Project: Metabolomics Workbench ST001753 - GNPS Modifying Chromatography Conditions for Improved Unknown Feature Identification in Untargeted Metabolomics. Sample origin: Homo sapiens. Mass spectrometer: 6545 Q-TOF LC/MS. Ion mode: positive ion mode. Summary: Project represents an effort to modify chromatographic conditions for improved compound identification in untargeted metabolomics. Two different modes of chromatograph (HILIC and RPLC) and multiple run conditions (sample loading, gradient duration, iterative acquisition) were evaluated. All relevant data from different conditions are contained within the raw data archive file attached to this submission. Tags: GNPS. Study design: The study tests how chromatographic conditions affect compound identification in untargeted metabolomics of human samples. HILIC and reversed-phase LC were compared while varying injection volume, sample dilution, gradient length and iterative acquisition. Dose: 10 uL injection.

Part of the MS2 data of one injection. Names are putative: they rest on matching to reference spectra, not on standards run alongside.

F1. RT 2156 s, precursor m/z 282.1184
45.0333; 0.193 <C2H5O+> | 56.0497; 0.487 <C3H6N+> | 69.0341; 0.369 <C4H5O+> | 74.0609; 0.361 <C3H8NO+> | 85.0287; 0.267 <C4H5O2+ (loss of C6H15NO6)> | 86.0601; 0.241 <C4H8NO+ (loss of C6H12O7)> | 87.0310; 0.164 | 97.0287; 0.562 <C5H5O2+ (loss of C5H15NO6)> | 98.0599; 0.227 <C5H8NO+ (loss of C5H12O7)> | 102.0549; 0.664 <C4H8NO2+ (loss of C6H12O6)> | 103.0409; 0.204 <C7H5N+•> | 110.0599; 0.334 <C6H8NO+ (loss of C4H12O7)> | 114.0561; 0.124 | 116.0709; 0.298 <C5H10NO2+ (loss of C5H10O6)> | 120.0654; 0.860 <C4H10NO3+ (loss of C6H10O5)> | 132.0646; 0.536 <C5H10NO3+ (loss of C5H10O5)> | 138.0545; 0.137 <C7H8NO2+ (loss of C3H12O6)> | 140.0704; 0.300 <C7H10NO2+ (loss of C3H10O6)> | 142.0499; 0.168 <C6H8NO3+ (loss of C4H12O5)> | 144.0660; 1.000 <C6H10NO3+ (loss of C4H10O5)> | 145.0664; 0.107 | 152.0687; 0.182 | 154.0508; 0.176 | 156.0653; 0.241 <C7H10NO3+ (loss of C3H10O5)> | 158.0801; 0.113 <C7H12NO3+ (loss of C3H8O5)> | 161.0667; 0.144 | 170.0787; 0.130 | 186.0760; 0.525 <C8H12NO4+ (loss of C2H8O4)> | 198.0725; 0.218 | 200.0912; 0.439 <C9H14NO4+ (loss of CH6O4)> | 202.0715; 0.191 <C8H12NO5+ (loss of C2H8O3)> | 218.1028; 0.120 <C9H16NO5+ (loss of CH2O2 + H2O)> | 220.0815; 0.127 <C8H14NO6+ (loss of C2H6O2)> | 236.1148; 0.098 | 246.0943; 0.754 | 264.1044; 0.135
Call: Ion C10H20NO8+, likely [M+H]+ of C10H19NO8; structure open. Confidence 0.95.
Ranked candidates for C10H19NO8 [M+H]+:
  CC(O)C(NCC1(O)OCC(O)C(O)C1O)C(=O)O (9%)
  CC(O)C(NCC(=O)C(O)C(O)C(O)CO)C(=O)O (6%)
  CC(O)C(NC(C=O)C(O)C(O)C(O)CO)C(=O)O (in silico) (6%)
  N-(1-Deoxy-1-fructosyl)threonine, CC(O)C(NCC1(O)OC(CO)C(O)C1O)C(=O)O (4%)
  none of these (75%)

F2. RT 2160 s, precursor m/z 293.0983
43.0552; 0.050 <C3H7+> | 74.0597; 0.062 <C3H8NO+> | 86.0603; 0.090 <C4H8NO+> | 88.0366; 0.058 | 100.0388; 0.095 <C4H6NO2+ (loss of C6H11NO6)> | 104.0717; 0.137 | 114.0556; 0.145 <C5H8NO2+ (loss of C5H9NO6)> | 125.0963; 0.065 <C8H13O+ (loss of C2H4N2O7)> | 127.0751; 0.047 <C7H11O2+ (loss of C3H6N2O6)> | 132.0654; 1.000 <C5H10NO3+ (loss of C5H7NO5)> | 160.0589; 0.787 | 161.0611; 0.050 | 235.1355; 0.052 | 248.1682; 0.023
Call: Best ion formula, uncertain: C10H17N2O8+. This ion alone may not settle the call. Confidence 0.64.

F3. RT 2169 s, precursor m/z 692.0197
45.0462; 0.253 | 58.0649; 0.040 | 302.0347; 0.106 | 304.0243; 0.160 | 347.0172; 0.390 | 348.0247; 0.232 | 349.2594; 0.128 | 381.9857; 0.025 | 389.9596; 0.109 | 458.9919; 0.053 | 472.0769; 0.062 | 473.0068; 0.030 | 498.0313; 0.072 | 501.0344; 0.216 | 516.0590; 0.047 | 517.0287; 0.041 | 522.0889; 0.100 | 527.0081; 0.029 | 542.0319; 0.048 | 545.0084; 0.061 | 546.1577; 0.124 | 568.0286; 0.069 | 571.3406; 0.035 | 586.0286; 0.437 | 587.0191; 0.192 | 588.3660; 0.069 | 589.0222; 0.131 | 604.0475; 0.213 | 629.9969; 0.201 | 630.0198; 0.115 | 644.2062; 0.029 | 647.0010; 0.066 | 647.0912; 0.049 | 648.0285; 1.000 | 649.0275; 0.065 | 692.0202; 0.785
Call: Unknown.

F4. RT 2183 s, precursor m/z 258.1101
86.0964; 0.421 <C5H12N+ (loss of C3H9O6P)> | 101.0036; 0.055 | 104.1065; 1.000 <C5H14NO+ (loss of C3H7O5P)> | 112.0969; 0.037 | 124.9994; 0.267 <C2H6O4P+ (loss of C6H15NO2)> | 138.0720; 0.024 | 162.1237; 0.030 | 166.0587; 0.029 | 184.0720; 0.184 | 199.0368; 0.038 | 258.1124; 0.062 <C8H21NO6P+ (precursor)>
Call: [M]+ of Glycero-3-phosphocholine (C8H21NO6P); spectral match. C[N+](C)(C)CCOP(=O)(O)OCC(O)CO Isomers are not excluded.

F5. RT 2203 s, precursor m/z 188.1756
45.0330; 0.042 | 56.0498; 0.140 | 58.0647; 0.133 <C3H8N+ (loss of C6H14N2O)> | 71.0474; 0.033 | 72.0445; 0.087 <C3H6NO+ (loss of C6H16N2)> | 72.0809; 1.000 <C4H10N+ (loss of C5H12N2O)> | 79.0542; 0.072 | 82.0655; 0.053 | 84.0431; 0.032 | 84.0808; 0.054 <C5H10N+ (loss of C4H12N2O)> | 85.0300; 0.151 | 86.0597; 0.065 | 92.0472; 0.039 | 100.0754; 0.333 <C5H10NO+ (loss of C4H12N2)> | 112.1115; 0.086 <C7H14N+ (loss of C2H8N2O)> | 117.1036; 0.056 | 126.0572; 0.088 | 170.0828; 0.027 | 171.0585; 0.031 | 171.1491; 0.116 <C9H19N2O+ (loss of NH3)>
Call: Tentative: N1-Acetylspermidine (C9H21N3O, [M+H]+), CC(=O)NCCCNCCCCN, or a close isomer.

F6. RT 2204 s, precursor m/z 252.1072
44.0500; 0.521 <C2H6N+> | 55.0177; 0.073 <C3H3O+ (loss of C6H15NO6)> | 56.0497; 0.551 <C3H6N+ (loss of C6H12O7)> | 57.0344; 0.054 <C3H5O+ (loss of C6H13NO6)> | 58.0659; 0.098 <C3H8N+ (loss of C6H10O7)> | 69.0334; 0.193 <C4H5O+ (loss of C5H13NO6)> | 74.0599; 0.350 <C3H8NO+ (loss of C6H10O6)> | 83.0596; 0.028 | 86.0599; 0.078 <C4H8NO+ (loss of C5H10O6)> | 87.0310; 0.164 | 90.0546; 0.667 <C3H8NO2+ (loss of C6H10O5)> | 96.0777; 0.025 | 97.0284; 0.458 <C5H5O2+ (loss of C4H13NO5)> | 98.0593; 0.169 <C5H8NO+ (loss of C4H10O6)> | 102.0552; 0.634 <C4H8NO2+ (loss of C5H10O5)> | 103.0393; 0.138 <C4H7O3+ (loss of C5H11NO4)> | 110.0592; 0.187 <C6H8NO+ (loss of C3H10O6)> | 122.0584; 0.049 | 124.0759; 0.198 <C7H10NO+ (loss of C2H8O6)> | 126.0525; 0.071 | 130.0477; 0.028 | 132.0648; 0.045 <C5H10NO3+ (loss of C4H8O4)> | 140.1757; 0.026 | 142.8981; 0.031 | 143.0562; 0.314 | 145.0492; 0.072 <C6H9O4+ (loss of C3H9NO3)> | 156.0637; 0.069 | 161.0692; 0.279 | 168.0634; 0.085 | 168.1888; 0.099 | 170.0794; 0.543 | 188.0921; 0.648 <C8H14NO4+ (loss of CH2O2 + H2O)> | 196.9702; 0.033 | 206.0990; 0.053 | 216.0854; 1.000 <C9H14NO5+ (loss of 2 H2O)> | 234.0972; 0.444 <C9H16NO6+ (loss of H2O)>
Call: Ion C9H18NO7+, likely [M+H]+ of C9H17NO7; structure open. Likely class: Carboxylic acids and derivatives. Confidence 0.96.
Ranked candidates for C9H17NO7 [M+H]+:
  N-(1-Deoxy-1-fructosyl)alanine, CC(NCC1(O)OC(CO)C(O)C1O)C(=O)O (17%)
  N-(1-deoxy-fructopyranos-1-yl)-alanine betaine, CC(NCC1(O)OCC(O)C(O)C1O)C(=O)O (11%)
  CC(NCC(=O)C(O)C(O)C(O)CO)C(=O)O (6%)
  CC(NC(C=O)C(O)C(O)C(O)CO)C(=O)O (4%)
  CC(NC1(CO)OCC(O)C(O)C1O)C(=O)O (4%)
  none of these (58%)

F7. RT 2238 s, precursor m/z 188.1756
44.0476; 0.045 | 45.0329; 0.283 <C2H5O+ (loss of C7H17N3)> | 56.0493; 0.056 <C3H6N+ (loss of C6H16N2O)> | 58.0664; 0.542 | 72.0445; 1.000 <C3H6NO+ (loss of C6H16N2)> | 72.0806; 0.159 <C4H10N+ (loss of C5H12N2O)> | 84.0794; 0.262 | 86.0591; 0.129 <C4H8NO+ (loss of C5H14N2)> | 100.0737; 0.293 | 100.1070; 0.021 | 112.0752; 0.067 | 112.1061; 0.033 | 114.0903; 0.741 <C6H12NO+ (loss of C3H10N2)> | 171.1484; 0.467 <C9H19N2O+ (loss of NH3)>
Call: Ion C9H22N3O+, likely [M+H]+ of C9H21N3O; structure open. Confidence 1.00.
Ranked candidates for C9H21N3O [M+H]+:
  N8-Acetylspermidine, CC(=O)NCCCCNCCCN (29%)
  N1-Acetylspermidine, CC(=O)NCCCNCCCCN (7%)
  CNCCNCCCCNC(C)=O (in silico) (3%)
  none of these (61%)

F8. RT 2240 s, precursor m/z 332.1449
45.0329; 0.097 <C2H5O+> | 45.0447; 0.213 | 81.0343; 0.447 <C5H5O+> | 83.0617; 0.279 | 95.0579; 0.121 | 98.9834; 0.100 | 99.0913; 0.062 <C5H11N2+> | 108.0454; 0.110 | 109.0755; 1.000 <C6H9N2+> | 111.0455; 0.450 | 123.9686; 0.133 | 124.0875; 0.250 <C6H10N3+> | 125.0718; 0.055 <C6H9N2O+> | 138.1031; 0.217 <C7H12N3+ (loss of C6H10O7)> | 168.1090; 0.154 | 170.0923; 0.815 <C7H12N3O2+ (loss of C6H10O5)> | 189.1191; 0.140 | 204.1127; 0.967 <C11H14N3O+ (loss of C2H8O6)> | 205.0167; 0.076 | 205.1100; 0.088 | 208.1049; 0.102 | 211.0531; 0.116 | 213.9264; 0.228 | 216.1091; 0.056 | 223.1027; 0.108 | 234.1216; 0.207 | 236.0513; 0.118 <C6H10N3O7+ (loss of C7H12)> | 249.0558; 0.198 | 252.0811; 0.137 <C7H14N3O7+ (loss of C6H8)> | 252.1349; 0.567 <C12H18N3O3+ (loss of CH4O4)> | 257.0421; 0.118 | 270.1434; 0.113 <C12H20N3O4+ (loss of CH2O3)> | 279.0433; 0.166 | 286.1066; 0.122 | 296.1254; 0.180 <C13H18N3O5+ (loss of 2 H2O)> | 314.8723; 0.053
Call: Ion C13H22N3O7+, likely [M+H]+ of C13H21N3O7; structure open. Confidence 0.93.
Ranked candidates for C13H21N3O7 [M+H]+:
  Cn1cnc(CC(NCC(=O)C(O)C(O)C(O)CO)C(=O)O)c1 (in silico) (8%)
  Cn1cnc(CC(NCC2(O)OC(CO)C(O)C2O)C(=O)O)c1 (in silico) (4%)
  none of these (88%)

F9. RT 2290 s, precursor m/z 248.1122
41.0385; 0.101 <C3H5+> | 59.0718; 0.028 | 60.0817; 0.334 <C3H10N+ (loss of C7H8O6)> | 84.0434; 0.214 <C4H6NO+ (loss of C6H12O5)> | 85.0275; 1.000 <C4H5O2+ (loss of C6H13NO4)> | 86.0105; 0.066 | 124.0857; 0.195 | 144.0992; 0.237 | 173.9901; 0.101 | 237.9825; 0.025 | 248.1085; 0.157
Call: Level 3: CAR 3:1;O2 | C10H17NO6 | [M+H]+.

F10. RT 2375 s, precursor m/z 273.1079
43.0548; 0.128 <C3H7+> | 44.0136; 0.106 <CH2NO+> | 67.0427; 0.075 | 68.0505; 0.080 | 69.0345; 0.064 | 81.0333; 0.393 <C5H5O+ (loss of C6H12N2O5)> | 82.0289; 0.064 <C4H4NO+ (loss of C7H13NO5)> | 82.0646; 0.134 <C5H8N+ (loss of C6H9NO6)> | 84.0440; 0.362 <C4H6NO+ (loss of C7H11NO5)> | 85.0284; 0.177 <C4H5O2+ (loss of C7H12N2O4)> | 86.0597; 0.167 <C4H8NO+ (loss of C7H9NO5)> | 94.0639; 0.070 | 96.0445; 0.139 <C5H6NO+ (loss of C6H11NO5)> | 97.0290; 1.000 <C5H5O2+ (loss of C6H12N2O4)> | 101.0716; 0.070 <C4H9N2O+ (loss of C7H8O5)> | 105.0695; 0.086 <C8H9+ (loss of C3H8N2O6)> | 109.0260; 0.135 | 110.0606; 0.068 <C6H8NO+ (loss of C5H9NO5)> | 111.0535; 0.098 | 114.0559; 0.321 | 120.0790; 0.148 | 130.0490; 0.963 <C5H8NO3+ (loss of C6H9NO3)> | 132.0502; 0.077 | 134.0613; 0.240 | 135.0441; 0.065 <C8H7O2+ (loss of C3H10N2O4)> | 136.0746; 0.197 <C8H10NO+ (loss of C3H7NO5)> | 146.0612; 0.125 | 156.0640; 0.086 | 157.0633; 0.094 | 162.0541; 0.386 <C9H8NO2+ (loss of C2H9NO4)> | 164.0702; 0.067 <C9H10NO2+ (loss of C2H7NO4)> | 176.0696; 0.134 <C10H10NO2+ (loss of CH7NO4)> | 180.0649; 0.072 <C9H10NO3+ (loss of C2H7NO3)> | 192.0659; 0.132 <C10H10NO3+ (loss of CH7NO3)> | 194.0803; 0.188 <C10H12NO3+ (loss of CH5NO3)> | 208.0602; 0.667 <C10H10NO4+ (loss of CH7NO2)>
Call: Ion formula C11H17N2O6+; adduct and structure open. Likely class: Carboxylic acids and derivatives. Confidence 0.99.

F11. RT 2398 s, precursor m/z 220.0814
42.0343; 0.797 <C2H4N+ (loss of C6H10O6)> | 42.0601; 0.031 | 58.0653; 0.674 <C3H8N+ (loss of C5H6O6)> | 58.0872; 0.069 | 60.0443; 0.727 <C2H6NO+ (loss of C6H8O5)> | 69.0331; 0.782 <C4H5O+ (loss of C4H9NO5)> | 69.0712; 0.021 | 70.0663; 0.216 | 72.0420; 0.168 | 76.0388; 0.895 <C2H6NO2+ (loss of C6H8O4)> | 82.0650; 0.491 <C5H8N+ (loss of C3H6O6)> | 84.0451; 0.055 <C4H6NO+ (loss of C4H8O5)> | 86.0599; 0.765 <C4H8NO+ (loss of C4H6O5)> | 88.0398; 1.000 <C3H6NO2+ (loss of C5H8O4)> | 97.0279; 0.892 <C5H5O2+ (loss of C3H9NO4)> | 103.0402; 0.328 | 108.0360; 0.544 | 109.0286; 0.767 <C6H5O2+ (loss of C2H9NO4)> | 109.0657; 0.051 <C7H9O+ (loss of CH5NO5)> | 112.0398; 0.120 <C5H6NO2+ (loss of C3H8O4)> | 114.0564; 0.203 | 115.0388; 0.514 <C5H7O3+ (loss of C3H7NO3)> | 126.0542; 0.331 <C6H8NO2+ (loss of C2H6O4)> | 126.0767; 0.046 | 140.0304; 0.073 | 143.0566; 0.347 | 146.0588; 0.264 | 148.0781; 0.399 | 154.0519; 0.464 | 158.9799; 0.422 | 164.1053; 0.375 | 164.1538; 0.024 | 174.0564; 0.108 | 174.0751; 0.352 <C7H12NO4+ (loss of CH2O2)> | 191.0374; 0.270 | 202.0661; 0.427
Call: Ion formula C8H14NO6+; adduct and structure open. Confidence 0.98.
Ranked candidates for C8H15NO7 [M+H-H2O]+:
  N-(1-deoxy-fructopyranos-1-yl)glycine betaine, O=C(O)CNCC1(O)OCC(O)C(O)C1O (5%)
  Fructosyl-glycine, O=C(O)CNCC(=O)C(O)C(O)C(O)CO (4%)
  N-(1-Deoxy-1-fructosyl)glycine, O=C(O)CNCC1(O)OC(CO)C(O)C1O (3%)
  none of these (88%)

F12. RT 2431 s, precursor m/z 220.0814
42.0335; 0.398 <C2H4N+ (loss of C6H10O6)> | 44.0133; 0.236 <CH2NO+ (loss of C7H12O5)> | 56.0501; 0.309 <C3H6N+ (loss of C5H8O6)> | 57.0334; 0.323 <C3H5O+ (loss of C5H9NO5)> | 71.0125; 0.100 <C3H3O2+ (loss of C5H11NO4)> | 72.0446; 0.107 <C3H6NO+ (loss of C5H8O5)> | 76.0394; 0.229 <C2H6NO2+ (loss of C6H8O4)> | 81.0329; 0.220 <C5H5O+ (loss of C3H9NO5)> | 85.0241; 0.140 | 87.0328; 0.038 | 88.0398; 0.787 <C3H6NO2+ (loss of C5H8O4)> | 96.0467; 0.296 | 97.0290; 1.000 <C5H5O2+ (loss of C3H9NO4)> | 97.0671; 0.027 | 99.0454; 0.024 | 101.0455; 0.146 | 112.0344; 0.283 | 116.0346; 0.124 <C4H6NO3+ (loss of C4H8O3)> | 118.0521; 0.062 | 125.0483; 0.076 | 142.0499; 0.232 <C6H8NO3+ (loss of C2H6O3)> | 154.0500; 0.307 <C7H8NO3+ (loss of CH6O3)> | 156.0627; 0.117 | 174.0744; 0.078 | 202.0718; 0.509 <C8H12NO5+ (loss of H2O)> | 220.0822; 0.192 <C8H14NO6+ (precursor)>
Call: Ion formula C8H14NO6+; adduct and structure open. Confidence 1.00.
Ranked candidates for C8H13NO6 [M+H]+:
  CC(=O)NC1C(=O)OC(CO)C(O)C1O (40%)
  none of these (60%)

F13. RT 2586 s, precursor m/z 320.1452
70.0652; 0.287 <C4H8N+> | 72.0796; 0.089 | 82.0673; 0.120 | 85.0268; 0.031 | 86.0982; 0.031 | 96.0455; 0.033 | 97.0280; 0.065 <C5H5O2+> | 110.0602; 0.108 <C6H8NO+> | 113.0705; 0.178 <C5H9N2O+> | 115.0356; 0.085 | 122.0185; 0.033 | 123.0555; 0.065 <C6H7N2O+ (loss of C6H15NO6)> | 125.0886; 0.125 | 126.0537; 0.037 | 127.0865; 0.051 <C6H11N2O+ (loss of C6H11NO6)> | 134.0612; 0.103 | 141.0625; 0.032 | 142.0468; 0.096 | 146.0836; 0.046 | 152.0344; 0.079 <C7H6NO3+ (loss of C5H16N2O4)> | 159.0748; 0.101 | 162.0927; 0.096 | 171.0667; 0.046 | 176.1013; 0.053 | 177.1020; 0.045 <C10H13N2O+ (loss of C2H9NO6)> | 193.0982; 0.130 | 209.1911; 0.066 | 221.0943; 0.041 | 237.0868; 1.000 <C11H13N2O4+ (loss of CH9NO3)> | 244.1135; 0.092 <C6H18N3O7+ (loss of C6H4)> | 254.1109; 0.165 | 257.1143; 0.034 | 259.1218; 0.049 | 267.0988; 0.189 <C12H15N2O5+ (loss of 2 H2O + NH3)> | 285.1046; 0.215 | 302.1338; 0.063 <C12H20N3O6+ (loss of H2O)>
Call: Ion formula C12H22N3O7+; adduct and structure open. Confidence 0.99.

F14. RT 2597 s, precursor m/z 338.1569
55.0540; 0.077 <C4H7+> | 57.0693; 0.061 <C4H9+> | 67.0546; 0.067 <C5H7+> | 70.0647; 0.077 <C4H8N+> | 71.0857; 0.057 <C5H11+> | 83.0856; 0.155 <C6H11+> | 95.0821; 0.031 | 97.0997; 0.136 | 109.1009; 0.059 <C8H13+> | 110.0591; 0.162 <C6H8NO+> | 111.0794; 0.054 | 111.1153; 0.061 | 113.0709; 0.215 <C5H9N2O+> | 114.0556; 0.141 <C5H8NO2+> | 121.0988; 0.032 | 122.0233; 0.042 <C6H4NO2+> | 158.0805; 0.040 <C7H12NO3+ (loss of C5H12N2O5)> | 159.0754; 0.211 <C6H11N2O3+ (loss of C6H13NO5)> | 163.1469; 0.036 | 171.0748; 0.104 | 191.0841; 0.057 | 193.0962; 0.115 <C10H13N2O2+ (loss of C2H11NO6)> | 211.1090; 0.081 | 237.0861; 1.000 <C11H13N2O4+ (loss of CH11NO4)> | 238.0911; 0.057 | 254.1135; 0.240 <C11H16N3O4+ (loss of CH8O4)> | 257.1140; 0.083 <C11H17N2O5+ (loss of CH7NO3)> | 267.0980; 0.374 <C12H15N2O5+ (loss of H9NO3)> | 281.0368; 0.060 | 284.1234; 0.075 <C12H18N3O5+ (loss of 3 H2O)> | 285.1065; 0.310 <C12H17N2O6+ (loss of 2 H2O + NH3)> | 296.1432; 0.034 | 296.2940; 0.031 | 302.1359; 0.098 <C12H20N3O6+ (loss of 2 H2O)> | 303.1194; 0.440 <C12H19N2O7+ (loss of H2O + NH3)> | 303.3010; 0.045
Call: Ion C12H24N3O8+, likely [M+H]+ of C12H23N3O8; structure open. Confidence 0.95.
Ranked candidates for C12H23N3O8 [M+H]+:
  NC(=O)NCCCC(NCC(=O)C(O)C(O)C(O)CO)C(=O)O (in silico) (12%)
  NC(=O)NCCCC(NCC1(O)OC(CO)C(O)C1O)C(=O)O (in silico) (3%)
  none of these (85%)

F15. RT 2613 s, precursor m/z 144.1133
41.0390; 0.502 <C3H5+ (loss of C3H9N3O)> | 43.0187; 0.292 <C2H3O+ (loss of C4H11N3)> | 55.0554; 0.322 | 57.0714; 0.447 | 60.0549; 0.161 | 67.0536; 0.310 <C5H7+ (loss of CH7N3O)> | 84.0812; 1.000 <C5H10N+ (loss of CH4N2O)> | 84.9457; 0.105 | 85.0636; 0.717 | 98.0949; 0.096 | 144.1096; 0.128
Call: Ion C6H14N3O+, likely [M+H]+ of C6H13N3O; structure open. Confidence 0.96.

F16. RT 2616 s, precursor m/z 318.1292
58.0668; 0.064 | 74.0589; 0.046 | 81.0328; 0.175 <C5H5O+> | 81.0444; 0.087 <C4H5N2+> | 83.0601; 0.094 <C4H7N2+> | 95.0603; 0.232 <C5H7N2+> | 96.0444; 0.047 <C5H6NO+> | 96.0653; 0.086 | 109.0612; 0.080 <C2H9N2O3+> | 110.0705; 0.232 <C5H8N3+> | 111.0512; 0.072 | 112.0883; 0.111 | 122.0670; 0.217 | 126.0538; 0.074 | 136.0844; 0.068 | 138.0662; 0.062 <C6H8N3O+ (loss of C6H12O6)> | 144.0653; 0.090 <C6H10NO3+ (loss of C6H10N2O4)> | 146.0684; 0.057 | 148.0887; 0.053 | 154.0957; 0.046 | 156.0769; 0.358 <C6H10N3O2+ (loss of C6H10O5)> | 174.0997; 0.054 | 184.0853; 0.098 | 190.0964; 1.000 <C10H12N3O+ (loss of C2H8O6)> | 191.0925; 0.052 | 194.0889; 0.060 | 202.0965; 0.212 <C11H12N3O+ (loss of CH8O6)> | 213.1644; 0.066 | 214.0447; 0.051 <C7H8N3O5+ (loss of C5H12O2)> | 218.0930; 0.047 <C11H12N3O2+ (loss of CH8O5)> | 220.1074; 0.332 <C11H14N3O2+ (loss of CH6O5)> | 238.1174; 0.596 <C11H16N3O3+ (loss of CH4O4)> | 256.1289; 0.098 <C11H18N3O4+ (loss of CH2O3)> | 270.2750; 0.108 | 272.0544; 0.132 | 282.1087; 0.106 <C12H16N3O5+ (loss of 2 H2O)>
Call: Ion C12H20N3O7+, likely [M+H]+ of C12H19N3O7; structure open. Likely class: Carboxylic acids and derivatives. Confidence 0.95.
Ranked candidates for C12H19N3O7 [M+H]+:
  <small>D</small>-Fructose-<small>L</small>-histidine, O=C(O)C(Cc1cnc[nH]1)NCC(=O)C(O)C(O)C(O)CO (19%)
  N-(1-Deoxy-1-fructosyl)histidine, O=C(O)C(Cc1c[nH]cn1)NCC1(O)OC(CO)C(O)C1O (12%)
  O=C(O)C(Cc1cnc[nH]1)NCC1(O)OCC(O)C(O)C1O (5%)
  none of these (64%)

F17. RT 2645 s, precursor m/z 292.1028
45.0341; 0.092 <C2H5O+> | 55.0182; 0.088 <C3H3O+> | 59.0370; 0.090 | 69.0340; 0.191 <C4H5O+> | 81.0335; 0.106 <C5H5O+> | 84.0452; 0.341 <C4H6NO+> | 85.0288; 0.133 <C4H5O2+> | 87.0304; 0.094 | 96.0447; 0.138 <C5H6NO+ (loss of C6H12O7)> | 97.0283; 1.000 <C5H5O2+ (loss of C6H13NO6)> | 102.0548; 0.397 <C4H8NO2+ (loss of C7H10O6)> | 109.0304; 0.082 | 112.0400; 0.111 <C5H6NO2+ (loss of C6H12O6)> | 114.0559; 0.521 | 122.0603; 0.074 <C7H8NO+ (loss of C4H10O7)> | 127.0392; 0.437 <C6H7O3+ (loss of C5H11NO5)> | 130.0495; 0.710 <C5H8NO3+ (loss of C6H10O5)> | 134.0605; 0.125 <C8H8NO+ (loss of C3H10O7)> | 142.0495; 0.372 <C6H8NO3+ (loss of C5H10O5)> | 143.0561; 0.161 | 148.0600; 0.480 <C5H10NO4+ (loss of C6H8O4)> | 160.0598; 0.203 <C6H10NO4+ (loss of C5H8O4)> | 161.0686; 0.206 | 162.0560; 0.182 | 180.0649; 0.165 <C9H10NO3+ (loss of C2H8O5)> | 182.0782; 0.086 | 192.0656; 0.132 <C10H10NO3+ (loss of CH8O5)> | 196.0619; 0.093 | 208.0597; 0.303 <C10H10NO4+ (loss of CH8O4)> | 210.0749; 0.161 <C10H12NO4+ (loss of CH6O4)> | 226.0700; 0.792 <C10H12NO5+ (loss of CH6O3)> | 228.0852; 0.253 <C10H14NO5+ (loss of CH2O2 + H2O)> | 238.0702; 0.096 <C11H12NO5+ (loss of 3 H2O)> | 246.0967; 0.325 <C10H16NO6+ (loss of CH2O2)> | 274.0901; 0.224 | 292.1018; 0.188 <C11H18NO8+ (precursor)>
Call: Ion formula C11H18NO8+; adduct and structure open. Likely class: Carboxylic acids and derivatives. Confidence 1.00.

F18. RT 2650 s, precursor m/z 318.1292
71.0845; 0.057 <C5H11+> | 81.0351; 0.131 | 83.0572; 0.059 | 95.0605; 0.187 <C5H7N2+> | 96.0677; 0.037 | 108.0564; 0.036 | 110.0696; 0.244 | 111.0525; 0.049 | 122.0810; 0.107 <C4H12NO3+ (loss of C8H8N2O4)> | 123.0547; 0.049 <C6H7N2O+ (loss of C6H13NO6)> | 124.0875; 0.142 <C6H10N3+ (loss of C6H10O7)> | 143.0526; 0.044 | 146.0711; 0.038 | 152.0790; 0.036 | 154.0950; 0.035 | 156.0751; 0.320 | 157.0767; 0.058 | 158.0608; 0.053 <C10H8NO+ (loss of C2H12N2O6)> | 158.0764; 0.035 | 184.0897; 0.035 | 188.0801; 0.035 | 190.0975; 1.000 <C10H12N3O+ (loss of C2H8O6)> | 192.1094; 0.045 | 194.0928; 0.055 <C9H12N3O2+ (loss of C3H8O5)> | 202.0707; 0.049 <C8H12NO5+ (loss of C4H8N2O2)> | 202.0979; 0.164 <C11H12N3O+ (loss of CH8O6)> | 220.1079; 0.193 <C11H14N3O2+ (loss of CH6O5)> | 238.1157; 0.383 | 244.2480; 0.042 | 256.1277; 0.175 <C11H18N3O4+ (loss of CH2O3)> | 270.2788; 0.046 | 271.0482; 0.038 | 272.0533; 0.100 | 282.1041; 0.143 | 300.1165; 0.068 | 318.1311; 0.058 <C12H20N3O7+ (precursor)>
Call: Ion C12H20N3O7+, likely [M+H]+ of C12H19N3O7; structure open. Likely class: Carboxylic acids and derivatives. Confidence 0.95.
Ranked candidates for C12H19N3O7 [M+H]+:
  <small>D</small>-Fructose-<small>L</small>-histidine, O=C(O)C(Cc1cnc[nH]1)NCC(=O)C(O)C(O)C(O)CO (20%)
  N-(1-Deoxy-1-fructosyl)histidine, O=C(O)C(Cc1c[nH]cn1)NCC1(O)OC(CO)C(O)C1O (12%)
  O=C(O)C(Cc1cnc[nH]1)NCC1(O)OCC(O)C(O)C1O (5%)
  none of these (63%)
